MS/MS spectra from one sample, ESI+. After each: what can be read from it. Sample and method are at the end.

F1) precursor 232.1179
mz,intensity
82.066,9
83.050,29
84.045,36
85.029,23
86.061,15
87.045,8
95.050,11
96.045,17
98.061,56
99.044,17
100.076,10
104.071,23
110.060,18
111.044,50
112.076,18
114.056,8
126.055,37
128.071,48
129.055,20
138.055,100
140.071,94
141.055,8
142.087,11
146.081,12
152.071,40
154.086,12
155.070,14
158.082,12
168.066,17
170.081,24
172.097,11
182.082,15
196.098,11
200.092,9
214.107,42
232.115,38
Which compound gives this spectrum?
The ion is C10H18NO5+. Estimated probability 1.00. Retention time: 1.1 min.
Annotated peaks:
214.107: C10H16NO4+ (H2O lost)
200.092: C9H14NO4+ (CH4O lost)
196.098: C10H14NO3+ (2 H2O lost)
182.082: C9H12NO3+ (CH6O2 lost)
172.097: C8H14NO3+ (C2H4O2 lost)
170.081: C8H12NO3+ (C2H6O2 lost)
168.066: C8H10NO3+ (C2H8O2 lost)
158.082: C7H12NO3+ (C3H6O2 lost)
155.070: C8H11O3+ (C2H7NO2 lost)
154.086: C8H12NO2+ (C2H6O3 lost)
152.071: C8H10NO2+ (C2H8O3 lost)
146.081: C6H12NO3+ (C4H6O2 lost)
142.087: C7H12NO2+ (C3H6O3 lost)
141.055: C7H9O3+ (C3H9NO2 lost)
140.071: C7H10NO2+ (C3H8O3 lost)
138.055: C7H8NO2+ (C3H10O3 lost)
129.055: C6H9O3+ (C4H9NO2 lost)
128.071: C6H10NO2+ (C4H8O3 lost)
126.055: C6H8NO2+ (C4H10O3 lost)
114.056: C5H8NO2+ (C5H10O3 lost)
112.076: C6H10NO+ (C4H8O4 lost)
111.044: C6H7O2+ (C4H11NO3 lost)
110.060: C6H8NO+ (C4H10O4 lost)
104.071: C4H10NO2+ (C6H8O3 lost)
100.076: C5H10NO+ (C5H8O4 lost)
99.044: C5H7O2+ (C5H11NO3 lost)
98.061: C5H8NO+ (C5H10O4 lost)
96.045: C5H6NO+ (C5H12O4 lost)
95.050: C6H7O+ (C4H11NO4 lost)
87.045: C4H7O2+ (C6H11NO3 lost)
86.061: C4H8NO+ (C6H10O4 lost)
85.029: C4H5O2+ (C6H13NO3 lost)
84.045: C4H6NO+ (C6H12O4 lost)
83.050: C5H7O+ (C5H11NO4 lost)
82.066: C5H8N+ (C5H10O5 lost)

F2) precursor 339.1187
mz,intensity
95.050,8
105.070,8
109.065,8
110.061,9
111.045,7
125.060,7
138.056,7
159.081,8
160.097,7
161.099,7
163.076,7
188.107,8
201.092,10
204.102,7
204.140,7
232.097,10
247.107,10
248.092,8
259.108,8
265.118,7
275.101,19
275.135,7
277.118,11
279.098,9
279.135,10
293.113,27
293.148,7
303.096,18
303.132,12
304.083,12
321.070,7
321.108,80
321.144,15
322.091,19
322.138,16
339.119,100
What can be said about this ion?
The ion is C15H19N2O7+. Estimated probability 0.95. Retention time: 1.1 min.
Annotated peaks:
339.119: C15H19N2O7+ (precursor)
321.108: C15H17N2O6+ (H2O lost)
304.083: C15H14NO6+ (H2O + NH3 lost)
293.113: C14H17N2O5+ (CH2O2 lost)
279.098: C13H15N2O5+ (C2H4O2 lost)
275.101: C11H17NO7+•
259.108: C14H15N2O3+ (CH4O4 lost)
248.092: C13H14NO4+ (C2H5NO3 lost)
232.097: C13H14NO3+ (C2H5NO4 lost)
204.140: C13H18NO+ (C2HNO6 lost)
204.102: C12H14NO2+ (C3H5NO5 lost)
201.092: C13H13O2+ (C2H6N2O5 lost)
188.107: C12H14NO+ (C3H5NO6 lost)
163.076: C10H11O2+ (C5H8N2O5 lost)
160.097: C7H14NO3+ (C8H5NO4 lost)
159.081: C11H11O+ (C4H8N2O6 lost)
138.056: C7H8NO2+
125.060: C7H9O2+
111.045: C6H7O2+
110.061: C6H8NO+
109.065: C7H9O+
105.070: C8H9+
95.050: C6H7O+

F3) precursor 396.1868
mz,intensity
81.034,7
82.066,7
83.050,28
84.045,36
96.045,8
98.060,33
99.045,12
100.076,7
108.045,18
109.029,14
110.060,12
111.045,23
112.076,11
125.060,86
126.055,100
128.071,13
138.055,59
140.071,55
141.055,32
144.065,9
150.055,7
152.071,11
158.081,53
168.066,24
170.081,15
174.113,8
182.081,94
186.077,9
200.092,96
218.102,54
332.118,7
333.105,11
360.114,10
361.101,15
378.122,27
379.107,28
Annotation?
Ion C16H30NO10+, likely [M+H]+ of C16H29NO10; structure open. Class: Organooxygen compounds. Estimated probability 0.94. Retention time: 1.1 min.
Annotated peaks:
218.102: C9H16NO5+ (C7H14O5 lost)
200.092: C9H14NO4+ (C7H16O6 lost)
186.077: C8H12NO4+
182.081: C9H12NO3+
174.113: C8H16NO3+
170.081: C8H12NO3+
168.066: C8H10NO3+
158.081: C7H12NO3+
152.071: C8H10NO2+
150.055: C8H8NO2+
144.065: C6H10NO3+
141.055: C7H9O3+
140.071: C7H10NO2+
138.055: C7H8NO2+
128.071: C6H10NO2+
126.055: C6H8NO2+
125.060: C7H9O2+
112.076: C6H10NO+
111.045: C6H7O2+
110.060: C6H8NO+
109.029: C6H5O2+
108.045: C6H6NO+
100.076: C5H10NO+
99.045: C5H7O2+
98.060: C5H8NO+
96.045: C5H6NO+
84.045: C4H6NO+
83.050: C5H7O+
82.066: C5H8N+
81.034: C5H5O+

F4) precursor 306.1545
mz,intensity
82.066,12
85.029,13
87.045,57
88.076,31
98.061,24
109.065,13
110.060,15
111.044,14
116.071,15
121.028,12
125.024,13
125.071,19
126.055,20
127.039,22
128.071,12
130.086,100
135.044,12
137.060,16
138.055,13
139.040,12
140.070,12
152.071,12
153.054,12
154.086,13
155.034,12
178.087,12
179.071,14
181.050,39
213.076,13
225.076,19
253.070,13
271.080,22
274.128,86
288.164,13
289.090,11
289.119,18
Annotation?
The ion is C13H24NO7+. May be an in-source fragment. Estimated probability 0.97. Retention time: 1.1 min.
Annotated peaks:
225.076: C11H13O5+ (C2H11NO2 lost)
213.076: C10H13O5+ (C3H11NO2 lost)
179.071: C10H11O3+ (C3H13NO4 lost)
178.087: C10H12NO2+ (C3H12O5 lost)
155.034: C7H7O4+ (C6H17NO3 lost)
154.086: C8H12NO2+ (C5H12O5 lost)
153.054: C8H9O3+ (C5H15NO4 lost)
152.071: C8H10NO2+ (C5H14O5 lost)
140.070: C7H10NO2+ (C6H14O5 lost)
139.040: C7H7O3+ (C6H17NO4 lost)
138.055: C7H8NO2+ (C6H16O5 lost)
137.060: C8H9O2+ (C5H15NO5 lost)
135.044: C8H7O2+ (C5H17NO5 lost)
130.086: C6H12NO2+ (C7H12O5 lost)
128.071: C6H10NO2+ (C7H14O5 lost)
127.039: C6H7O3+ (C7H17NO4 lost)
126.055: C6H8NO2+ (C7H16O5 lost)
125.024: C6H5O3+ (C7H19NO4 lost)
121.028: C7H5O2+ (C6H19NO5 lost)
116.071: C5H10NO2+ (C8H14O5 lost)
111.044: C6H7O2+ (C7H17NO5 lost)
110.060: C6H8NO+ (C7H16O6 lost)
109.065: C7H9O+ (C6H15NO6 lost)
98.061: C5H8NO+
88.076: C4H10NO+
87.045: C4H7O2+
85.029: C4H5O2+
82.066: C5H8N+

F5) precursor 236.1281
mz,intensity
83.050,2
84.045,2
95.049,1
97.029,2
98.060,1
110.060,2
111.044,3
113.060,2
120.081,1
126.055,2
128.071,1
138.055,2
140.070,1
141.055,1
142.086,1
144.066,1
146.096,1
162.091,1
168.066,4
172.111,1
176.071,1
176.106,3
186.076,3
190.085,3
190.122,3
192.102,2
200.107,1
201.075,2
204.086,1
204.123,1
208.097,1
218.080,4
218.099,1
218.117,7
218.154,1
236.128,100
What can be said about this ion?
The ion is C13H18NO3+. Estimated probability 1.00. Retention time: 1.2 min.
Annotated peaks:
236.128: C13H18NO3+ (precursor)
218.117: C13H16NO2+ (H2O lost)
208.097: C11H14NO3+ (C2H4 lost)
200.107: C13H14NO+ (2 H2O lost)
192.102: C11H14NO2+ (C2H4O lost)
176.071: C10H10NO2+ (C3H8O lost)
168.066: C8H10NO3+ (C5H8 lost)
162.091: C10H12NO+ (C3H6O2 lost)
146.096: C10H12N+ (C3H6O3 lost)
144.066: C6H10NO3+ (C7H8 lost)
142.086: C7H12NO2+ (C6H6O lost)
141.055: C7H9O3+ (C6H9N lost)
140.070: C7H10NO2+ (C6H8O lost)
138.055: C7H8NO2+ (C6H10O lost)
128.071: C6H10NO2+ (C7H8O lost)
126.055: C6H8NO2+ (C7H10O lost)
120.081: C8H10N+ (C5H8O3 lost)
113.060: C6H9O2+ (C7H9NO lost)
111.044: C6H7O2+ (C7H11NO lost)
110.060: C6H8NO+ (C7H10O2 lost)
98.060: C5H8NO+ (C8H10O2 lost)
97.029: C5H5O2+ (C8H13NO lost)
95.049: C6H7O+ (C7H11NO2 lost)
84.045: C4H6NO+ (C9H12O2 lost)
83.050: C5H7O+ (C8H11NO2 lost)

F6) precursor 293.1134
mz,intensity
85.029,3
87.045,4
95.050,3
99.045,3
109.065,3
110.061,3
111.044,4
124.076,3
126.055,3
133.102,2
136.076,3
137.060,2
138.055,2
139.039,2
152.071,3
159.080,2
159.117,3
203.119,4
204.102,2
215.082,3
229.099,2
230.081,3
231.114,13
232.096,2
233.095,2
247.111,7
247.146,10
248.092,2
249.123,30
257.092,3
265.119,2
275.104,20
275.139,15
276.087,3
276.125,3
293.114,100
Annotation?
The ion is C14H17N2O5+. Estimated probability 1.00. Retention time: 1.2 min.
Annotated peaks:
293.114: C14H17N2O5+ (precursor)
276.087: C14H14NO5+ (NH3 lost)
275.104: C14H15N2O4+ (H2O lost)
265.119: C13H17N2O4+ (CO lost)
249.123: C13H17N2O3+ (CO2 lost)
248.092: C13H14NO4+ (CH3NO lost)
231.114: C13H15N2O2+ (CH2O3 lost)
230.081: C13H12NO3+ (CH5NO2 lost)
215.082: C12H11N2O2+ (C2H6O3 lost)
204.102: C12H14NO2+ (C2H3NO3 lost)
203.119: C12H15N2O+ (C2H2O4 lost)
159.117: C12H15+ (C2H2N2O5 lost)
159.080: C11H11O+ (C3H6N2O4 lost)
152.071: C8H10NO2+ (C6H7NO3 lost)
139.039: C7H7O3+ (C7H10N2O2 lost)
138.055: C7H8NO2+ (C7H9NO3 lost)
137.060: C8H9O2+ (C6H8N2O3 lost)
136.076: C8H10NO+ (C6H7NO4 lost)
133.102: C10H13+ (C4H4N2O5 lost)
126.055: C6H8NO2+ (C8H9NO3 lost)
124.076: C7H10NO+ (C7H7NO4 lost)
111.044: C6H7O2+ (C8H10N2O3 lost)
110.061: C6H8NO+ (C8H9NO4 lost)
109.065: C7H9O+ (C7H8N2O4 lost)
99.045: C5H7O2+ (C9H10N2O3 lost)
95.050: C6H7O+ (C8H10N2O4 lost)
87.045: C4H7O2+
85.029: C4H5O2+

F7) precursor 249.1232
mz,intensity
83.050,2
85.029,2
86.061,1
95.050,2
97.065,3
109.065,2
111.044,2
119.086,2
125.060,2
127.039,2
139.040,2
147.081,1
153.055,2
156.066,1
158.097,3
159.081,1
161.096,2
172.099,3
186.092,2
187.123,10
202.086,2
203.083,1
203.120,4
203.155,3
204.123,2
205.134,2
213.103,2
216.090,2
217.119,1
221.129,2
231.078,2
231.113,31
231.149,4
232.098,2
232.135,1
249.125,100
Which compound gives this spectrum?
The ion is C13H17N2O3+. Estimated probability 1.00. Retention time: 1.2 min.
Annotated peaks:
249.125: C13H17N2O3+ (precursor)
232.098: C13H14NO3+ (NH3 lost)
231.113: C13H15N2O2+ (H2O lost)
221.129: C12H17N2O2+ (CO lost)
213.103: C13H13N2O+ (2 H2O lost)
205.134: C12H17N2O+ (CO2 lost)
202.086: C12H12NO2+ (CH5NO lost)
187.123: C12H15N2+ (CH2O3 lost)
186.092: C12H12NO+ (CH5NO2 lost)
161.096: C11H13O+ (C2H4N2O2 lost)
159.081: C11H11O+ (C2H6N2O2 lost)
158.097: C11H12N+ (C2H5NO3 lost)
156.066: C7H10NO3+ (C6H7N lost)
153.055: C8H9O3+ (C5H8N2 lost)
147.081: C10H11O+ (C3H6N2O2 lost)
139.040: C7H7O3+ (C6H10N2 lost)
127.039: C6H7O3+ (C7H10N2 lost)
125.060: C7H9O2+ (C6H8N2O lost)
119.086: C9H11+ (C4H6N2O3 lost)
111.044: C6H7O2+ (C7H10N2O lost)
109.065: C7H9O+ (C6H8N2O2 lost)
97.065: C6H9O+ (C7H8N2O2 lost)
95.050: C6H7O+ (C7H10N2O2 lost)
86.061: C4H8NO+ (C9H9NO2 lost)
85.029: C4H5O2+ (C9H12N2O lost)
83.050: C5H7O+ (C8H10N2O2 lost)

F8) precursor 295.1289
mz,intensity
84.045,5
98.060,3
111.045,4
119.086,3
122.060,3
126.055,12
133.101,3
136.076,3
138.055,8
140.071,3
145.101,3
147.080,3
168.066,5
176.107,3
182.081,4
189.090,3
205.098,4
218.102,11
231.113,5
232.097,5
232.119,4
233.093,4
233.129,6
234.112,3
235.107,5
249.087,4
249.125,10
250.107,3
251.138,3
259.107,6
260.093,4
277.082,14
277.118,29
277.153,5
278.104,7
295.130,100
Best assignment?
The ion is C14H19N2O5+. Estimated probability 1.00. Retention time: 1.3 min.
Annotated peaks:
295.130: C14H19N2O5+ (precursor)
278.104: C14H16NO5+ (NH3 lost)
277.118: C14H17N2O4+ (H2O lost)
260.093: C14H14NO4+ (H2O + NH3 lost)
249.125: C13H17N2O3+ (CH2O2 lost)
249.087: C12H13N2O4+ (C2H6O lost)
233.129: C13H17N2O2+ (CH2O3 lost)
233.093: C12H13N2O3+ (C2H6O2 lost)
232.097: C13H14NO3+ (CH5NO2 lost)
231.113: C13H15N2O2+ (CH2O2 + H2O lost)
205.098: C11H13N2O2+ (C3H6O3 lost)
182.081: C9H12NO3+ (C5H7NO2 lost)
176.107: C11H14NO+ (C3H5NO4 lost)
168.066: C8H10NO3+ (C6H9NO2 lost)
147.080: C10H11O+ (C4H8N2O4 lost)
140.071: C7H10NO2+ (C7H9NO3 lost)
138.055: C7H8NO2+ (C7H11NO3 lost)
136.076: C8H10NO+ (C6H9NO4 lost)
133.101: C10H13+ (C4H6N2O5 lost)
126.055: C6H8NO2+ (C8H11NO3 lost)
122.060: C7H8NO+ (C7H11NO4 lost)
119.086: C9H11+ (C5H8N2O5 lost)
111.045: C6H7O2+ (C8H12N2O3 lost)
98.060: C5H8NO+ (C9H11NO4 lost)
84.045: C4H6NO+

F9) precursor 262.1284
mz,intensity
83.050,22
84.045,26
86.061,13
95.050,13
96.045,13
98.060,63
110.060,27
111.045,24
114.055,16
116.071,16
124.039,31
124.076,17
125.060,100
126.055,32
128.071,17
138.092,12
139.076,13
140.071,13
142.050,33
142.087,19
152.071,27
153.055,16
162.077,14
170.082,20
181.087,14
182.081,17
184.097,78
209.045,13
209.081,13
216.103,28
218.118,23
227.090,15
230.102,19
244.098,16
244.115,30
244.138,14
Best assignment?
Ion C11H20NO6+, likely [M+H]+ of C11H19NO6; structure open. Estimated probability 0.84. Retention time: 1.3 min.
Annotated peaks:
230.102: C10H16NO5+ (CH4O lost)
209.081: C11H13O4+ (2 H2O + NH3 lost)
184.097: C9H14NO3+ (C2H6O3 lost)
182.081: C9H12NO3+ (C2H8O3 lost)
181.087: C10H13O3+ (CH7NO3 lost)
170.082: C8H12NO3+ (C3H8O3 lost)
162.077: C6H12NO4+ (C5H8O2 lost)
153.055: C8H9O3+ (C3H11NO3 lost)
152.071: C8H10NO2+ (C3H10O4 lost)
142.087: C7H12NO2+ (C4H8O4 lost)
142.050: C6H8NO3+ (C5H12O3 lost)
140.071: C7H10NO2+ (C4H10O4 lost)
139.076: C8H11O2+ (C3H9NO4 lost)
138.092: C8H12NO+ (C3H8O5 lost)
128.071: C6H10NO2+ (C5H10O4 lost)
126.055: C6H8NO2+ (C5H12O4 lost)
125.060: C7H9O2+ (C4H11NO4 lost)
124.076: C7H10NO+ (C4H10O5 lost)
124.039: C6H6NO2+ (C5H14O4 lost)
116.071: C5H10NO2+ (C6H10O4 lost)
114.055: C5H8NO2+ (C6H12O4 lost)
111.045: C6H7O2+ (C5H13NO4 lost)
110.060: C6H8NO+ (C5H12O5 lost)
98.060: C5H8NO+ (C6H12O5 lost)
96.045: C5H6NO+ (C6H14O5 lost)
95.050: C6H7O+ (C5H13NO5 lost)
86.061: C4H8NO+ (C7H12O5 lost)
84.045: C4H6NO+ (C7H14O5 lost)
83.050: C5H7O+ (C6H13NO5 lost)

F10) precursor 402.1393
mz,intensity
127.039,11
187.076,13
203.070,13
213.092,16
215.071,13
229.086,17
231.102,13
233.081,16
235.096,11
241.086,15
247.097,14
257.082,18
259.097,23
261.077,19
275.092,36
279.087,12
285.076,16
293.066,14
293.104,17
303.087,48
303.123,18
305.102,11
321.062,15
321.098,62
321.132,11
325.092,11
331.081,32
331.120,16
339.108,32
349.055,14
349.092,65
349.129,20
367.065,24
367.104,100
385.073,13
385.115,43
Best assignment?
Ion C17H24NO10+, likely [M+NH4]+ of C17H20O10; structure open. Estimated probability 0.96. Retention time: 1.4 min.
Annotated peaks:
385.115: C17H21O10+ (NH3 lost)
367.104: C17H19O9+ (H2O + NH3 lost)
349.092: C17H17O8+ (2 H2O + NH3 lost)
339.108: C16H19O8+ (CH5NO2 lost)
331.081: C17H15O7+ (H9NO3 lost)
321.098: C16H17O7+ (CH7NO3 lost)
321.062: C15H13O8+ (C2H11NO2 lost)
305.102: C16H17O6+ (CH7NO4 lost)
303.087: C16H15O6+ (CH9NO4 lost)
293.104: C15H17O6+ (C2H7NO4 lost)
293.066: C14H13O7+ (C3H11NO3 lost)
285.076: C16H13O5+ (CH11NO5 lost)
279.087: C14H15O6+ (C3H9NO4 lost)
275.092: C15H15O5+ (C2H9NO5 lost)
261.077: C14H13O5+ (C3H11NO5 lost)
259.097: C15H15O4+ (C2H9NO6 lost)
257.082: C15H13O4+ (C2H11NO6 lost)
247.097: C14H15O4+ (C3H9NO6 lost)
235.096: C13H15O4+ (C4H9NO6 lost)
231.102: C14H15O3+ (C3H9NO7 lost)
229.086: C14H13O3+ (C3H11NO7 lost)
215.071: C13H11O3+ (C4H13NO7 lost)
213.092: C14H13O2+ (C3H11NO8 lost)
203.070: C12H11O3+ (C5H13NO7 lost)
187.076: C12H11O2+
127.039: C6H7O3+

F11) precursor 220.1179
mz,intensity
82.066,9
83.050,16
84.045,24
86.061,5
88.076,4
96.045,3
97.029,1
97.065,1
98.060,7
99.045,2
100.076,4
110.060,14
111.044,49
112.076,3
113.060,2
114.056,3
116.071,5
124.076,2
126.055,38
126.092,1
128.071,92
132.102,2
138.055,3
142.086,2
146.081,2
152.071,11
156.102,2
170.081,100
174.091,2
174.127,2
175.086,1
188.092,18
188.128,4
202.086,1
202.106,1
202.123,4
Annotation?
Ion C9H18NO5+, likely [M+H]+ of C9H17NO5; structure open. Estimated probability 0.99. Retention time: 1.4 min.
Annotated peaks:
188.092: C8H14NO4+ (CH4O lost)
170.081: C8H12NO3+ (CH6O2 lost)
152.071: C8H10NO2+ (CH8O3 lost)
128.071: C6H10NO2+ (C3H8O3 lost)
126.055: C6H8NO2+ (C3H10O3 lost)
116.071: C5H10NO2+ (C4H8O3 lost)
111.044: C6H7O2+ (C3H11NO3 lost)
110.060: C6H8NO+ (C3H10O4 lost)
98.060: C5H8NO+ (C4H10O4 lost)
88.076: C4H10NO+ (C5H8O4 lost)
86.061: C4H8NO+ (C5H10O4 lost)
84.045: C4H6NO+ (C5H12O4 lost)
83.050: C5H7O+ (C4H11NO4 lost)
82.066: C5H8N+ (C4H10O5 lost)

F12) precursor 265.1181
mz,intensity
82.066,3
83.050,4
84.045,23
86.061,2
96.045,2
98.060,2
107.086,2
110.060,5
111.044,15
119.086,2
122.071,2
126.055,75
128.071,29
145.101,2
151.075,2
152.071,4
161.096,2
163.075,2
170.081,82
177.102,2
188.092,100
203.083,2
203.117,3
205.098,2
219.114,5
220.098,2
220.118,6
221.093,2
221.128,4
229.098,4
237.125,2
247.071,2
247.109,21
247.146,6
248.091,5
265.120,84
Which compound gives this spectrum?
The ion is C13H17N2O4+. Estimated probability 0.99. Retention time: 1.5 min.
Annotated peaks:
265.120: C13H17N2O4+ (precursor)
247.109: C13H15N2O3+ (H2O lost)
219.114: C12H15N2O2+ (CH2O2 lost)
188.092: C8H14NO4+ (C5H3N lost)
170.081: C8H12NO3+ (C5H5NO lost)
128.071: C6H10NO2+ (C7H7NO2 lost)
126.055: C6H8NO2+ (C7H9NO2 lost)
111.044: C6H7O2+ (C7H10N2O2 lost)
110.060: C6H8NO+ (C7H9NO3 lost)
84.045: C4H6NO+ (C9H11NO3 lost)

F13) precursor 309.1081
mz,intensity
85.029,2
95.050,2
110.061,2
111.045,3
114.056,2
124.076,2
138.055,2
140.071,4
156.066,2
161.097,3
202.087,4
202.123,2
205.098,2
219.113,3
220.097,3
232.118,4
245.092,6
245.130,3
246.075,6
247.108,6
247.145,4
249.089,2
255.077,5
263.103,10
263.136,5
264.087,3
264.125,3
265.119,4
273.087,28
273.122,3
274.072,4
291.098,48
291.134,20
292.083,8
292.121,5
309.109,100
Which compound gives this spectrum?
The ion is C14H17N2O6+. Estimated probability 1.00. Retention time: 1.5 min.
Annotated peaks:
309.109: C14H17N2O6+ (precursor)
292.083: C14H14NO6+ (NH3 lost)
291.098: C14H15N2O5+ (H2O lost)
274.072: C14H12NO5+ (H2O + NH3 lost)
273.087: C14H13N2O4+ (2 H2O lost)
265.119: C13H17N2O4+ (CO2 lost)
264.087: C13H14NO5+ (CH3NO lost)
263.103: C13H15N2O4+ (CH2O2 lost)
255.077: C14H11N2O3+ (3 H2O lost)
247.108: C13H15N2O3+ (CH2O3 lost)
220.097: C12H14NO3+ (C2H3NO3 lost)
219.113: C12H15N2O2+ (C2H2O4 lost)
205.098: C11H13N2O2+ (C3H4O4 lost)
202.123: C13H16NO+ (CHNO5 lost)
202.087: C12H12NO2+ (C2H5NO4 lost)
161.097: C11H13O+ (C3H4N2O5 lost)
156.066: C7H10NO3+ (C7H7NO3 lost)
140.071: C7H10NO2+ (C7H7NO4 lost)
138.055: C7H8NO2+ (C7H9NO4 lost)
124.076: C7H10NO+ (C7H7NO5 lost)
114.056: C5H8NO2+ (C9H9NO4 lost)
111.045: C6H7O2+ (C8H10N2O4 lost)
110.061: C6H8NO+ (C8H9NO5 lost)
95.050: C6H7O+
85.029: C4H5O2+

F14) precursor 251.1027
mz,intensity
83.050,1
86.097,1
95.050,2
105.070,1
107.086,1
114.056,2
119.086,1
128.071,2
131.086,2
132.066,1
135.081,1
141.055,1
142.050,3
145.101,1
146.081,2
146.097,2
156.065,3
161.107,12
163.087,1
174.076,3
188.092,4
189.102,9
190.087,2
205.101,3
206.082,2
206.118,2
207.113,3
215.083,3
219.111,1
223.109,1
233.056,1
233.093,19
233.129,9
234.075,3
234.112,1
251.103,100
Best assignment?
The ion is C12H15N2O4+. Estimated probability 0.99. Retention time: 1.5 min.
Annotated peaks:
251.103: C12H15N2O4+ (precursor)
233.093: C12H13N2O3+ (H2O lost)
223.109: C11H15N2O3+ (CO lost)
215.083: C12H11N2O2+ (2 H2O lost)
207.113: C11H15N2O2+ (CO2 lost)
206.082: C11H12NO3+ (CH3NO lost)
190.087: C11H12NO2+ (CH3NO2 lost)
189.102: C11H13N2O+ (CH2O3 lost)
174.076: C7H12NO4+ (C5H3N lost)
163.087: C9H11N2O+ (C3H4O3 lost)
161.107: C10H13N2+ (C2H2O4 lost)
146.097: C10H12N+ (C2H3NO4 lost)
146.081: C6H12NO3+ (C6H3NO lost)
142.050: C6H8NO3+ (C6H7NO lost)
141.055: C7H9O3+ (C5H6N2O lost)
135.081: C9H11O+ (C3H4N2O3 lost)
132.066: C5H10NO3+ (C7H5NO lost)
131.086: C10H11+ (C2H4N2O4 lost)
128.071: C6H10NO2+ (C6H5NO2 lost)
119.086: C9H11+ (C3H4N2O4 lost)
114.056: C5H8NO2+ (C7H7NO2 lost)
107.086: C8H11+ (C4H4N2O4 lost)
105.070: C8H9+ (C4H6N2O4 lost)
95.050: C6H7O+ (C6H8N2O3 lost)
83.050: C5H7O+ (C7H8N2O3 lost)

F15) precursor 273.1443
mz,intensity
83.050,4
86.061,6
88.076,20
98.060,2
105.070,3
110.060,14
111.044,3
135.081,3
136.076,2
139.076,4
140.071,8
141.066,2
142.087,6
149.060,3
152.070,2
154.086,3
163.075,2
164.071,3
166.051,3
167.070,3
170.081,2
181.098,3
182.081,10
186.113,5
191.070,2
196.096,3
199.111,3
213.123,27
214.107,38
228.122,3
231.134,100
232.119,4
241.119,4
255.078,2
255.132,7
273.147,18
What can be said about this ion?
The ion is C12H21N2O5+. Estimated probability 0.99. Retention time: 1.5 min.
Annotated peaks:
273.147: C12H21N2O5+ (precursor)
231.134: C10H19N2O4+ (C2H2O lost)
214.107: C10H16NO4+ (C2H5NO lost)
213.123: C10H17N2O3+ (C2H4O2 lost)
186.113: C9H16NO3+ (C3H5NO2 lost)
182.081: C9H12NO3+ (C3H9NO2 lost)
142.087: C7H12NO2+ (C5H9NO3 lost)
140.071: C7H10NO2+ (C5H11NO3 lost)
139.076: C8H11O2+ (C4H10N2O3 lost)
110.060: C6H8NO+ (C6H13NO4 lost)
88.076: C4H10NO+ (C8H11NO4 lost)
86.061: C4H8NO+ (C8H13NO4 lost)

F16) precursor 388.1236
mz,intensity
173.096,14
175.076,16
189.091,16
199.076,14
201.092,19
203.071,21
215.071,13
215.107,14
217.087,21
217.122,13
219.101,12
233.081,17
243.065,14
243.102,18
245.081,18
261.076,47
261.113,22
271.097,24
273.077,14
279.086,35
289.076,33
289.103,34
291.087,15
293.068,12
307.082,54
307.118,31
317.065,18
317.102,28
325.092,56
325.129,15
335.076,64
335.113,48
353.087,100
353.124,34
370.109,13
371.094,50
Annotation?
Ion C16H22NO10+, likely [M+NH4]+ of C16H18O10; structure open. Estimated probability 0.92. Retention time: 1.5 min.
Annotated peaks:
353.087: C16H17O9+ (H2O + NH3 lost)
335.076: C16H15O8+ (2 H2O + NH3 lost)
325.092: C15H17O8+ (CH5NO2 lost)
307.082: C15H15O7+ (CH7NO3 lost)
293.068: C14H13O7+ (C2H9NO3 lost)
291.087: C15H15O6+ (CH7NO4 lost)
279.086: C14H15O6+ (C2H7NO4 lost)
273.077: C15H13O5+ (CH9NO5 lost)
261.113: C15H17O4+ (CH5NO6 lost)
245.081: C14H13O4+ (C2H9NO6 lost)
243.102: C15H15O3+ (CH7NO7 lost)
233.081: C13H13O4+ (C3H9NO6 lost)
219.101: C13H15O3+ (C3H7NO7 lost)
217.087: C13H13O3+ (C3H9NO7 lost)
215.107: C14H15O2+ (C2H7NO8 lost)
215.071: C13H11O3+ (C3H11NO7 lost)
203.071: C12H11O3+ (C4H11NO7 lost)
201.092: C13H13O2+ (C3H9NO8 lost)
199.076: C13H11O2+ (C3H11NO8 lost)
189.091: C12H13O2+ (C4H9NO8 lost)
175.076: C11H11O2+

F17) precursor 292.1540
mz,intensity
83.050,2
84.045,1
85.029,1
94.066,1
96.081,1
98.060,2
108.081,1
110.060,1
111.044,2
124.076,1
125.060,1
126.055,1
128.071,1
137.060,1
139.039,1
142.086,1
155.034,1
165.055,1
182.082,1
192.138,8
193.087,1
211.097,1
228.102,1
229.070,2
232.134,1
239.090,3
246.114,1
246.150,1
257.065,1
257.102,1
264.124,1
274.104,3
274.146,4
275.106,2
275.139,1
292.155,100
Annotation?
The ion is C16H22NO4+. Estimated probability 0.94. Retention time: 1.5 min.
Annotated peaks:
292.155: C16H22NO4+ (precursor)
264.124: C14H18NO4+ (C2H4 lost)
246.150: C15H20NO2+ (CH2O2 lost)
246.114: C14H16NO3+ (C2H6O lost)
232.134: C14H18NO2+ (C2H4O2 lost)
228.102: C14H14NO2+ (C2H8O2 lost)
211.097: C11H15O4+ (C5H7N lost)
193.087: C11H13O3+ (C5H9NO lost)
192.138: C12H18NO+ (C4H4O3 lost)
182.082: C9H12NO3+ (C7H10O lost)
165.055: C9H9O3+ (C7H13NO lost)
155.034: C7H7O4+ (C9H15N lost)
142.086: C7H12NO2+ (C9H10O2 lost)
139.039: C7H7O3+ (C9H15NO lost)
137.060: C8H9O2+ (C8H13NO2 lost)
128.071: C6H10NO2+ (C10H12O2 lost)
126.055: C6H8NO2+ (C10H14O2 lost)
125.060: C7H9O2+ (C9H13NO2 lost)
124.076: C7H10NO+ (C9H12O3 lost)
111.044: C6H7O2+ (C10H15NO2 lost)
110.060: C6H8NO+ (C10H14O3 lost)
108.081: C7H10N+ (C9H12O4 lost)
98.060: C5H8NO+ (C11H14O3 lost)
96.081: C6H10N+ (C10H12O4 lost)
94.066: C6H8N+ (C10H14O4 lost)
85.029: C4H5O2+
84.045: C4H6NO+
83.050: C5H7O+

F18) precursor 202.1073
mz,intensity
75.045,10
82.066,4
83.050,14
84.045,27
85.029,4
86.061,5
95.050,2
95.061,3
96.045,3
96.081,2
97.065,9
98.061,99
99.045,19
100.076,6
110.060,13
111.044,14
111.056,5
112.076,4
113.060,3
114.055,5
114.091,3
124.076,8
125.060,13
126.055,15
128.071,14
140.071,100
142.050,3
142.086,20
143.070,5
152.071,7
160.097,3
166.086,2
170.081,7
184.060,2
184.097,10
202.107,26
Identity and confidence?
The ion is C9H16NO4+. Estimated probability 1.00. Retention time: 1.5 min.
Annotated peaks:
202.107: C9H16NO4+ (precursor)
184.097: C9H14NO3+ (H2O lost)
170.081: C8H12NO3+ (CH4O lost)
152.071: C8H10NO2+ (CH6O2 lost)
143.070: C7H11O3+ (C2H5NO lost)
142.086: C7H12NO2+ (C2H4O2 lost)
140.071: C7H10NO2+ (C2H6O2 lost)
128.071: C6H10NO2+ (C3H6O2 lost)
126.055: C6H8NO2+ (C3H8O2 lost)
125.060: C7H9O2+ (C2H7NO2 lost)
124.076: C7H10NO+ (C2H6O3 lost)
114.055: C5H8NO2+ (C4H8O2 lost)
112.076: C6H10NO+ (C3H6O3 lost)
111.044: C6H7O2+ (C3H9NO2 lost)
110.060: C6H8NO+ (C3H8O3 lost)
100.076: C5H10NO+ (C4H6O3 lost)
99.045: C5H7O2+ (C4H9NO2 lost)
98.061: C5H8NO+ (C4H8O3 lost)
97.065: C6H9O+ (C3H7NO3 lost)
86.061: C4H8NO+ (C5H8O3 lost)
84.045: C4H6NO+ (C5H10O3 lost)
83.050: C5H7O+ (C4H9NO3 lost)
75.045: C3H7O2+ (C6H9NO2 lost)

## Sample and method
Source given for the study: environmental samples
Instrument: Q Exactive
Preparation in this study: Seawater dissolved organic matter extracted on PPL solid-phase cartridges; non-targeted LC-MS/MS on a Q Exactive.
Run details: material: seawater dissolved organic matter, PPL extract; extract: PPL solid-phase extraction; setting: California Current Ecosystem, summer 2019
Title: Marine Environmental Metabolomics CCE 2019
